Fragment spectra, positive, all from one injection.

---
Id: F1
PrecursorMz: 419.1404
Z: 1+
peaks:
- [227.030, 100, "C6H6F3N2O4+"]
- [281.076, 4, "C10H12F3N2O4+"]
- [298.103, 68, "C13H14F6N+"]
- [299.107, 4]
- [342.093, 32, "C14H14F6NO2+ loss of C2H7NO2"]
Ion C16H21F6N2O4+, likely [M+NH4]+ of C16H17F6NO4; structure open. tR 1602 s.
Chance of each structure for C16H17F6NO4 [M+NH4]+: COC(=O)C(NC(=O)OCc1cc(C(F)(F)F)cc(C(F)(F)F)c1)C(C)C (in silico): 0.16; CCCC(NC(=O)OCc1cc(C(F)(F)F)cc(C(F)(F)F)c1)C(=O)OC (in silico): 0.05; something else: 0.79

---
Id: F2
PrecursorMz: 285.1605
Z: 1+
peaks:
- [57.071, 14, "C4H9+"]
- [69.071, 15, "C5H9+"]
- [71.086, 10, "C5H11+"]
- [81.071, 8, "C6H9+"]
- [83.086, 12, "C6H11+"]
- [85.066, 5, "C5H9O+"]
- [85.102, 7, "C6H13+"]
- [88.022, 7]
- [95.086, 14, "C7H11+"]
- [97.102, 7, "C7H13+"]
- [107.086, 7, "C8H11+"]
- [109.102, 15, "C8H13+"]
- [111.117, 5, "C8H15+"]
- [121.102, 5, "C9H13+"]
- [123.117, 14, "C9H15+"]
- [134.061, 7, "C8H8NO+"]
- [137.133, 7, "C10H17+"]
- [149.133, 4, "C11H17+"]
- [163.149, 5]
- [172.076, 10, "C11H10NO+"]
- [219.211, 6]
- [255.113, 6]
- [268.128, 4]
- [268.979, 7]
- [270.101, 13]
- [270.137, 100, "C16H18N2O2+•"]
- [271.140, 12]
- [285.160, 73, "C17H21N2O2+ (precursor)"]
The ion is C17H21N2O2+. tR 1627 s.

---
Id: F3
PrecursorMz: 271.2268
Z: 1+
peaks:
- [55.055, 13, "C4H7+"]
- [57.071, 33, "C4H9+"]
- [67.055, 19, "C5H7+"]
- [69.071, 69, "C5H9+"]
- [71.086, 95, "C5H11+"]
- [81.071, 47, "C6H9+"]
- [83.086, 57, "C6H11+"]
- [85.066, 20, "C5H9O+"]
- [93.071, 9, "C7H9+"]
- [95.086, 53, "C7H11+"]
- [97.065, 10, "C6H9O+"]
- [97.102, 46, "C7H13+"]
- [99.081, 100, "C6H11O+"]
- [107.086, 9, "C8H11+"]
- [109.102, 40, "C8H13+"]
- [111.117, 24, "C8H15+"]
- [113.097, 8, "C7H13O+"]
- [116.053, 10]
- [119.086, 13]
- [121.102, 40, "C9H13+"]
- [123.117, 27, "C9H15+"]
- [127.112, 9, "C8H15O+"]
- [133.102, 15]
- [135.117, 19, "C10H15+"]
- [137.133, 24, "C10H17+"]
- [147.117, 17]
- [151.148, 13]
- [153.128, 8, "C10H17O+"]
- [161.133, 11]
- [172.116, 11]
- [175.149, 8]
- [207.212, 10]
- [217.196, 20]
- [225.222, 10]
- [235.205, 9]
- [256.121, 14]
Level 3: related to FA 14:1, with +C2H4O (+44.0262 Da). Ion C16H31O3+, neutral C16H30O3. The formula is firmer than the structure. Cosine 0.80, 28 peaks. tR 1628 s.

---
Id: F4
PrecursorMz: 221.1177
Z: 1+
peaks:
- [57.071, 23, "C4H9+"]
- [83.086, 3, "C6H11+"]
- [116.053, 5]
- [125.060, 5, "C7H9O2+ loss of C6H8O"]
- [133.102, 4, "C10H13+ loss of C3H4O3"]
- [137.060, 33, "C8H9O2+ loss of C5H8O"]
- [151.112, 6, "C10H15O+ loss of C3H2O2"]
- [161.097, 16, "C11H13O+ loss of C2H4O2"]
- [165.055, 56, "C9H9O3+ loss of C4H8"]
- [166.059, 3]
- [172.115, 4]
- [175.112, 10, "C12H15O+ loss of CH2O2"]
- [179.107, 21, "C11H15O2+ loss of C2H2O"]
- [193.123, 28, "C12H17O2+ loss of CO"]
- [194.028, 10]
- [203.107, 4, "C13H15O2+ loss of H2O"]
- [221.118, 100, "C13H17O3+ (precursor)"]
The ion is C13H17O3+. tR 1629 s.

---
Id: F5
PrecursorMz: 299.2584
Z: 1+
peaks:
- [55.055, 6, "C4H7+"]
- [57.071, 18, "C4H9+"]
- [67.055, 6, "C5H7+"]
- [69.071, 70, "C5H9+"]
- [71.086, 7, "C5H11+"]
- [81.071, 21, "C6H9+"]
- [83.086, 44, "C6H11+"]
- [85.066, 6, "C5H9O+"]
- [85.102, 8, "C6H13+"]
- [95.086, 43, "C7H11+"]
- [97.102, 24, "C7H13+"]
- [107.086, 7, "C8H11+"]
- [109.102, 69, "C8H13+"]
- [111.118, 29, "C8H15+"]
- [113.060, 5]
- [121.102, 14, "C9H13+"]
- [123.117, 100, "C9H15+"]
- [124.121, 4]
- [125.133, 7, "C9H17+"]
- [127.112, 6, "C8H15O+"]
- [135.117, 8, "C10H15+"]
- [137.096, 6, "C9H13O+"]
- [137.133, 16, "C10H17+"]
- [148.076, 10]
- [149.133, 19, "C11H17+"]
- [151.149, 26, "C11H19+"]
- [155.107, 5, "C9H15O2+"]
- [165.164, 8, "C12H21+"]
- [175.149, 5]
- [178.087, 16]
- [245.227, 5]
- [253.195, 5]
- [284.116, 7]
Level 3: related to FA 16:1, with +C2H4O (+44.0262 Da). That gives C18H34O3 ([M+H]+). The formula is firmer than the structure. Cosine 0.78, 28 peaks. tR 1642 s.

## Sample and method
Source given for the study: environmental samples
Method: hydroxyl derivatization
Dataset: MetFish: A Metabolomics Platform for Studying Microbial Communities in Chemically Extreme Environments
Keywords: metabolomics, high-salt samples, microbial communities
